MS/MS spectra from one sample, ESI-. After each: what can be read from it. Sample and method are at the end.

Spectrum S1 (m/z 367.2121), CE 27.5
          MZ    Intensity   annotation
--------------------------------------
    367.2130         0.95 C20H31O6- (precursor)
    349.2018         0.67 C20H29O5- loss of H2O
    337.2019         1.00 C19H29O5- loss of CH2O
    331.1917         0.05 C20H27O4- loss of 2 H2O
    319.1913         0.04
    309.2066         0.04
    307.1916         0.31 C18H27O4- loss of C2H4O2
    289.1811         0.05 C18H25O3- loss of C2H6O3
     99.0452         0.05    C5H7O2-
     59.0138         0.12    C2H3O2-
Result: Composition C20H31O6-; not identified further.

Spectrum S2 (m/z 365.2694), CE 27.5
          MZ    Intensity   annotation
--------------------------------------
    365.2701         1.00 C22H37O4- (precursor)
    347.2603         0.08 C22H35O3- loss of H2O
    316.9688         0.02
    279.1964         0.27 C17H27O3- loss of C5H10O
    277.2168         0.02 C18H29O2- loss of C4H8O2
    201.0257         0.12
    105.9630         0.02
    100.1257         0.01
     85.0660         0.02     C5H9O-
     59.0138         0.08    C2H3O2-
Result: Ion C22H37O4-, likely [M-H]- of C22H38O4; structure open.
Possible structures for C22H38O4 [M-H]- (probability): CCCCC(O)c1oc(CCCCCCCCCCC(=O)O)c(C)c1C (in silico) (0.09) | CC(C)=CCCC(C)(O)CCC1CCC(=O)C1CCCCCCC(=O)O (0.06) | something else (0.85)

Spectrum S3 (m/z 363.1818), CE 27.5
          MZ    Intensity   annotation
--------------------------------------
    363.1818         1.00 C20H27O6- (precursor)
    319.1917         0.03 C19H27O4- loss of CO2
    301.1812         0.41 C19H25O3- loss of CH2O3
    259.1705         0.14 C17H23O2- loss of C3H4O4
    257.1915         0.15 C18H25O- loss of C2H2O5
    135.0816         0.02    C9H11O-
    123.0816         0.17    C8H11O-
    119.0867         0.05     C9H11-
    109.0659         0.03     C7H9O-
     59.0139         0.08    C2H3O2-
Result: Ion C20H27O6-, likely [M-H]- of C20H28O6; structure open.
Possible structures for C20H28O6 [M-H]- (probability): CC1=CC2OC(=O)CC3C(C)(CC(=O)O)C(C(C)(C)C(=O)O)CCC23C1 (0.04) | Gibberellin A100, C=C1C(O)C23CC1(O)CCC2C1(C)CCCC(C)(C(=O)O)C1C3C(=O)O (0.03) | C=C1CC23CC1(O)CCC2C1(C)CC(O)CC(C)(C(=O)O)C1C3C(=O)O (0.03) | something else (0.90)

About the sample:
Organism listed for the study: Oryza sativa
Instrument: Q Exactive
Title: Reference metabolome of Oryza sativa, several tissues, redundant spectra removed
